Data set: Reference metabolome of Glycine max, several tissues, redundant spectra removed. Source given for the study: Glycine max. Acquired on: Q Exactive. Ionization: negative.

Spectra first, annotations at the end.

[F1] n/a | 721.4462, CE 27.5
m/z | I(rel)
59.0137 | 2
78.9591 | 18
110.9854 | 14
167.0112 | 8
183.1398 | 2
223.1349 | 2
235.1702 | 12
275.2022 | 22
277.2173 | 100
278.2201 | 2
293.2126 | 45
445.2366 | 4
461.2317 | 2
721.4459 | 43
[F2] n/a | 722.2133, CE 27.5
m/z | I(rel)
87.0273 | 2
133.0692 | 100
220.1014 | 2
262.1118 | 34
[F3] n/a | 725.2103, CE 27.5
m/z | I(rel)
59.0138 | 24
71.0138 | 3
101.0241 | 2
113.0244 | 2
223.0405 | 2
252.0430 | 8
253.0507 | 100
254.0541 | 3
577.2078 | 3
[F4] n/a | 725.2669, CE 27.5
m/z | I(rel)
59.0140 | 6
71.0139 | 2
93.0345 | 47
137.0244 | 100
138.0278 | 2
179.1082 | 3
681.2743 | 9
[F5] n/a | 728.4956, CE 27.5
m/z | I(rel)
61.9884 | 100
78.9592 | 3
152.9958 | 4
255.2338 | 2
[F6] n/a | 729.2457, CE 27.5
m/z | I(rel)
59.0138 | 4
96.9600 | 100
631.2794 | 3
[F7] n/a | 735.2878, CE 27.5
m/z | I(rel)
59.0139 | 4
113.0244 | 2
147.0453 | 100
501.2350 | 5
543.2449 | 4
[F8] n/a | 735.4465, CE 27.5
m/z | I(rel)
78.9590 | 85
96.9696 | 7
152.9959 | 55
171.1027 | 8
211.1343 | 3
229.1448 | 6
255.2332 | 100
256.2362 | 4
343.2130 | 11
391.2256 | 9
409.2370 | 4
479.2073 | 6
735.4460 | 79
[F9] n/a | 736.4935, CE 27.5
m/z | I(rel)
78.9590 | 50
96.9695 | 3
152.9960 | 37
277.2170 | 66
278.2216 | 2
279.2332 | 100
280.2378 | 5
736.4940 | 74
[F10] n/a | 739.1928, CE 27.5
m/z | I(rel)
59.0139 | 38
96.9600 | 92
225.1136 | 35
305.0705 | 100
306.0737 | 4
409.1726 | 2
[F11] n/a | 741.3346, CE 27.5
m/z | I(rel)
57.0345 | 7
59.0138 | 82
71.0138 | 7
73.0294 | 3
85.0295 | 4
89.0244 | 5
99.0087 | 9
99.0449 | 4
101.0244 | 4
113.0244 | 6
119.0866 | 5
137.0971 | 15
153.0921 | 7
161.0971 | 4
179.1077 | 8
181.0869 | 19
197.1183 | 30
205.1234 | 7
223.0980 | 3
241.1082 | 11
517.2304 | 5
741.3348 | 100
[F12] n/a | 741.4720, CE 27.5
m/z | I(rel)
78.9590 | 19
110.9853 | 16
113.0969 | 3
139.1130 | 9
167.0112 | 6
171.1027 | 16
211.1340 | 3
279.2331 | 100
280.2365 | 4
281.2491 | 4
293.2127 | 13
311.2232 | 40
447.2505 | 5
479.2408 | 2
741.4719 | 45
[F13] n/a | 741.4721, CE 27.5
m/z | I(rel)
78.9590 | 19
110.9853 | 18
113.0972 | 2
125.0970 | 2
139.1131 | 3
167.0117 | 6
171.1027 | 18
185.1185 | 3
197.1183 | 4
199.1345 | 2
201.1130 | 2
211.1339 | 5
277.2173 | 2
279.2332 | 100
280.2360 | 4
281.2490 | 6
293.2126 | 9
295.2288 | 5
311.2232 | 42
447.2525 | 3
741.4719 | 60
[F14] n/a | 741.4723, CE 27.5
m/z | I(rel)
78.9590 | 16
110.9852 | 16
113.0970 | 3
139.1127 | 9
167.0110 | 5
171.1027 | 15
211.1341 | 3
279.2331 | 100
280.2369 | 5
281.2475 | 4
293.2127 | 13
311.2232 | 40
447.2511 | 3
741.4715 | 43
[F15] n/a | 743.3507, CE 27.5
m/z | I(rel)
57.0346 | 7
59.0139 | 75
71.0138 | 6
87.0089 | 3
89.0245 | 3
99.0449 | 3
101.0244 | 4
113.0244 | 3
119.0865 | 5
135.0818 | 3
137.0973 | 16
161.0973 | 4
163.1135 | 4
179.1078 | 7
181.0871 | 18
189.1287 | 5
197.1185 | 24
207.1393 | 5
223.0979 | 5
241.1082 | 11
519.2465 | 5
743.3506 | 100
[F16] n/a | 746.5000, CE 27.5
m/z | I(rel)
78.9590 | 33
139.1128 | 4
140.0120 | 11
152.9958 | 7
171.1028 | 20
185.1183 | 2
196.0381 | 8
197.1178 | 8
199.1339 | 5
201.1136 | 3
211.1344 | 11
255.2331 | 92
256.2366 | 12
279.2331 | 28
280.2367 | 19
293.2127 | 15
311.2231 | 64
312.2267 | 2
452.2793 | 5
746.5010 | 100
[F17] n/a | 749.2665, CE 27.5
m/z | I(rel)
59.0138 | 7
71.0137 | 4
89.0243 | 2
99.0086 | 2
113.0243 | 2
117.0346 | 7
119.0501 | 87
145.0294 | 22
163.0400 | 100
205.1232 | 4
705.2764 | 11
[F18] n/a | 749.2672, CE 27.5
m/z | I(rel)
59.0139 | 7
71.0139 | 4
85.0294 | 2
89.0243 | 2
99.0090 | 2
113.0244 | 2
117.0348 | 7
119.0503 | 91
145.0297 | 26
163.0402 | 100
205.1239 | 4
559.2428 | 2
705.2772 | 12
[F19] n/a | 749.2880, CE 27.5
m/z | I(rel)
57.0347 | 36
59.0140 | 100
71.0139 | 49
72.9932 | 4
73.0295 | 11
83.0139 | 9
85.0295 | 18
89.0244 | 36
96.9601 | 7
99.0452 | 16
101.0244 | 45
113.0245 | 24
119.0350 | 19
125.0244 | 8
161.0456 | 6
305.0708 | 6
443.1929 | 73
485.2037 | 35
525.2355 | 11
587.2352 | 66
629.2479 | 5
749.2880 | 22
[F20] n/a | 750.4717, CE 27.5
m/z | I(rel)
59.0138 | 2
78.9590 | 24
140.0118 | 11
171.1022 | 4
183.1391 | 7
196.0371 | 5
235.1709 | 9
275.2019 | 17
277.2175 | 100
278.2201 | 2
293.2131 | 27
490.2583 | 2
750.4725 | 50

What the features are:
F1 (721.4462): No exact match. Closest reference: *OCC(COP(=O)(O)OC)O* with * = 2 chains, 36:5 in total ([M-H]- 707.4657), shifted by +13.9793 (+O -H2). Likely C40H67O9P, observed as [M-H]-. Treat the relationship as a lead only.
Annotated peaks: 721.4459 precursor | 461.2317 C22H38O8P- | 293.2126 C18H29O3- | 277.2173 C18H29O2- | 167.0112 C4H8O5P- | 110.9854 CH4O4P-
F2 (722.2133): Not annotated.
F3 (725.2103): Not annotated.
F4 (725.2669): Ion formula probably C34H45O17-.
Annotated peaks: 681.2743 C33H45O15- (loss of CO2) | 137.0244 C7H5O3- | 93.0345 C6H5O- | 59.0140 C2H3O2-
F5 (728.4956): No annotation.
F6 (729.2457): Unassigned.
F7 (735.2878): Ion formula probably C36H47O16-.
Structure candidates for C36H48O16 [M-H]-, most likely first: 0.30 Phyllanthostatin 6, CC1COC2(CC1OC(=O)C=Cc1ccccc1)OC1CC(C(=O)OC3OC(CO)C(O)C(O)C3OC3OC(C)C(O)C(O)C3O)CCC1C21CO1 | 0.70 other
Annotated peaks: 501.2350 C24H37O11- | 147.0453 C9H7O2- | 59.0139 C2H3O2-
F8 (735.4465): Unassigned.
F9 (736.4935): Likely formula C41H72NO8P ([M-H]-, ion C41H71NO8P-). Likely class: Glycerophospholipids.
Structure candidates for C41H72NO8P [M-H]-, most likely first: 0.29 CCC=CCC=CCC=CCCCCCCCC(=O)OCC(O)COP(=O)(O)OCCNC(=O)CCCCCCCC=CCC=CCCCCC | 0.71 other
Annotated peaks: 736.4940 precursor | 279.2332 C18H31O2- | 277.2170 C18H29O2- | 152.9960 C3H6O5P- | 78.9590 O3P-
F10 (739.1928): Unknown.
F11 (741.3346): Likely formula C36H54O16 ([M-H]-, ion C36H53O16-).
Annotated peaks: 741.3348 precursor | 517.2304 C24H37O12- | 241.1082 C12H17O5- | 205.1234 C13H17O2- | 197.1183 C11H17O3- | 181.0869 C10H13O3- | 179.1077 C11H15O2- | 161.0971 C11H13O- | 153.0921 C9H13O2- | 137.0971 C9H13O- | 119.0866 C9H11- | 113.0244 C5H5O3- | 101.0244 C4H5O3- | 99.0449 C5H7O2- | 99.0087 C4H3O3- | 89.0244 C3H5O3- | 85.0295 C4H5O2- | 71.0138 C3H3O2- | 59.0138 C2H3O2- | 57.0345 C3H5O-
F12 (741.4720): Level 3: related to *OCC(COP(=O)(O)OC)O* with * = 2 chains, 36:5 in total, with +H2O2 (+34.0055 Da). Formula C40H71O10P, [M-H]-. Treat the relationship as a lead only.
Annotated peaks: 741.4719 precursor | 479.2408 C22H40O9P- | 447.2505 C22H40O7P- | 311.2232 C18H31O4- | 279.2331 C18H31O2- | 167.0112 C4H8O5P- | 110.9853 CH4O4P-
F13 (741.4721): Likely formula C40H71O10P ([M-H]-, ion C40H70O10P-). Likely class: Glycerophospholipids.
Annotated peaks: 741.4719 precursor | 311.2232 C18H31O4- | 293.2126 C18H29O3- | 281.2490 C18H33O2- | 279.2332 C18H31O2- | 211.1339 C12H19O3- | 197.1183 C11H17O3- | 171.1027 C9H15O3- | 167.0117 C4H8O5P- | 110.9853 CH4O4P- | 78.9590 O3P-
F14 (741.4723): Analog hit: *OCC(COP(=O)(O)OC)O* with * = 2 chains, 36:5 in total | [M-H]- | delta +34.0055 | +H2O2. So [M-H]- of C40H71O10P. The scaffold is a hypothesis.
Annotated peaks: 741.4715 precursor | 447.2511 C22H40O7P- | 311.2232 C18H31O4- | 281.2475 C18H33O2- | 279.2331 C18H31O2- | 167.0110 C4H8O5P- | 110.9852 CH4O4P-
F15 (743.3507): Formula only (level 4): ion C36H55O16-; adduct uncertain.
Annotated peaks: 743.3506 precursor | 241.1082 C12H17O5- | 223.0979 C12H15O4- | 207.1393 C13H19O2- | 197.1185 C11H17O3- | 189.1287 C13H17O- | 181.0871 C10H13O3- | 179.1078 C11H15O2- | 163.1135 C11H15O- | 161.0973 C11H13O- | 137.0973 C9H13O- | 135.0818 C9H11O- | 119.0865 C9H11- | 113.0244 C5H5O3- | 101.0244 C4H5O3- | 99.0449 C5H7O2- | 89.0245 C3H5O3- | 71.0138 C3H3O2- | 59.0139 C2H3O2- | 57.0346 C3H5O-
F16 (746.5000): Likely formula C39H74NO10P ([M-H]-, ion C39H73NO10P-). Likely class: Glycerophospholipids.
Annotated peaks: 746.5010 precursor | 452.2793 C21H43NO7P- | 311.2231 C18H31O4- | 293.2127 C18H29O3- | 279.2331 C18H31O2- | 255.2331 C16H31O2- | 211.1344 C12H19O3- | 199.1339 C11H19O3- | 197.1178 C11H17O3- | 196.0381 C5H11NO5P- | 171.1028 C9H15O3- | 152.9958 C3H6O5P- | 140.0120 C2H7NO4P- | 78.9590 O3P-
F17 (749.2665): Composition C36H45O17-; not identified further.
Annotated peaks: 705.2764 C35H45O15- (loss of CO2) | 205.1232 C13H17O2- | 163.0400 C9H7O3- | 145.0294 C9H5O2- | 119.0501 C8H7O- | 117.0346 C8H5O- | 59.0138 C2H3O2-
F18 (749.2672): Composition C36H45O17-; not identified further.
Annotated peaks: 705.2772 C35H45O15- (loss of CO2) | 205.1239 C13H17O2- | 163.0402 C9H7O3- | 145.0297 C9H5O2- | 119.0503 C8H7O- | 117.0348 C8H5O- | 71.0139 C3H3O2- | 59.0139 C2H3O2-
F19 (749.2880): Ion formula probably C33H49O19-.
Annotated peaks: 749.2880 precursor | 587.2352 C27H39O14- | 525.2355 C26H37O11- | 485.2037 C23H33O11- | 443.1929 C21H31O10- | 161.0456 C6H9O5- | 125.0244 C6H5O3- | 119.0350 C4H7O4- | 113.0245 C5H5O3- | 101.0244 C4H5O3- | 99.0452 C5H7O2- | 89.0244 C3H5O3- | 85.0295 C4H5O2- | 83.0139 C4H3O2- | 73.0295 C3H5O2- | 72.9932 C2HO3- | 71.0139 C3H3O2- | 59.0140 C2H3O2- | 57.0347 C3H5O-
F20 (750.4717): Likely formula C41H70NO9P ([M-H]-, ion C41H69NO9P-). Likely class: Glycerophospholipids.
Annotated peaks: 750.4725 precursor | 277.2175 C18H29O2- | 275.2019 C18H27O2- | 235.1709 C15H23O2- | 196.0371 C5H11NO5P- | 183.1391 C11H19O2- | 140.0118 C2H7NO4P- | 78.9590 O3P-
